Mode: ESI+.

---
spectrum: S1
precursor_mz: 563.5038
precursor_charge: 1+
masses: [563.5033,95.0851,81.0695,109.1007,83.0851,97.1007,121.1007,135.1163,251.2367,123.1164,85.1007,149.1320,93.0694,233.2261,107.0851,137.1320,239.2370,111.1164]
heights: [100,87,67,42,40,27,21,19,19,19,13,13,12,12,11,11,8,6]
ann: ["precursor","C7H11+","C6H9+","C8H13+","C6H11+","C7H13+","C9H13+","C10H15+","C17H31O+","C9H15+","C6H13+","C11H17+","C7H9+","C17H29+","C8H11+","C10H17+","C16H31O+","C8H15+"]
Call: Ion formula C36H67O4+; adduct and structure open. Likely class: Glycerolipids. Elutes at 10.3 min.

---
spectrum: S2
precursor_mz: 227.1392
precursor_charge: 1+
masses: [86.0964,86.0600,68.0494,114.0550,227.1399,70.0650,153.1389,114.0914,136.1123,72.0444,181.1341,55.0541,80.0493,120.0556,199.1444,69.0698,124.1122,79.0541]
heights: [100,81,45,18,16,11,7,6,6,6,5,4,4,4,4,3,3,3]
ann: ["C5H12N+","C4H8NO+","C4H6N+","C5H8NO2+","precursor","C4H8N+","C9H17N2+","C6H12NO+","C9H14N+","C3H6NO+","C10H17N2O+",null,"C5H6N+",null,"C10H19N2O2+","C5H9+","C8H14N+",null]
Call: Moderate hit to cyclo(L-Leu-L-4-Hyp), CC(C)CC1NC(=O)C2CC(O)CN2C1=O; C11H18N2O3 as [M+H]+. The formula is firmer than the structure. (Carboxylic acids and derivatives). Elutes at 10.3 min.

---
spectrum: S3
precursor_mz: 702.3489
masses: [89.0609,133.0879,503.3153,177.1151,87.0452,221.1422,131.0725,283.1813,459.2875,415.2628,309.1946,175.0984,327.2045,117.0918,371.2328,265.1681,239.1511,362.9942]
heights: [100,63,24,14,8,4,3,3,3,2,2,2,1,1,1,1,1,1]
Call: Unknown. Elutes at 10.3 min.

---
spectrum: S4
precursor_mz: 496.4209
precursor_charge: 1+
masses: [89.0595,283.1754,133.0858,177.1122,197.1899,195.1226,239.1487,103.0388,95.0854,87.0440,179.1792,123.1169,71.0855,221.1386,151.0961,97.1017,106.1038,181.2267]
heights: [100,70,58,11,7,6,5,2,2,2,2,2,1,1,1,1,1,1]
ann: [null,"C12H27O7+",null,null,"C13H25O+","C8H19O5+","C10H23O6+",null,null,null,null,null,null,null,null,null,null,null]
Call: C26H58NO7+; most likely C26H54O7 as [M+NH4]+. No structure assigned. Likely class: Organooxygen compounds. Elutes at 10.3 min.
Structure candidates for C26H54O7 [M+NH4]+, most likely first: 3,6,9,12,15,18-Hexaoxadotriacontan-1-ol, CCCCCCCCCCCCCCOCCOCCOCCOCCOCCOCCO 0.30 | CCCCCCCCCCCCC(C)OCCOCCOCCOCCOCCOCCO (in silico) 0.07 | something else 0.63

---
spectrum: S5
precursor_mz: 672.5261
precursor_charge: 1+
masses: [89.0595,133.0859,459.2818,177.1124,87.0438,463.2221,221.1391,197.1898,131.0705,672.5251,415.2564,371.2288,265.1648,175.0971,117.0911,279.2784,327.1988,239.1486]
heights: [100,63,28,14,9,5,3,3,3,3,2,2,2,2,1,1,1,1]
ann: ["C4H9O2+",null,null,"C8H17O4+","C4H7O2+",null,null,null,null,"precursor",null,null,null,null,null,null,null,null]
Call: C34H74NO11+; most likely C34H70O11 as [M+NH4]+. No structure assigned. Elutes at 10.3 min.
Structure candidates for C34H70O11 [M+NH4]+, most likely first: CCCCCCCCCCCCCCOCCOCCOCCOCCOCCOCCOCCOCCOCCOCCO 0.28 | CCCCCCCCCCCCC(C)OCCOCCOCCOCCOCCOCCOCCOCCOCCOCCO (in silico) 0.05 | something else 0.67

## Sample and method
Source: Escherichia coli
Mass spectrometer: Orbitrap ID-X
Run details: extract: methanol pellet extraction; method: Orbitrap ID-X LC-MS/MS
Project: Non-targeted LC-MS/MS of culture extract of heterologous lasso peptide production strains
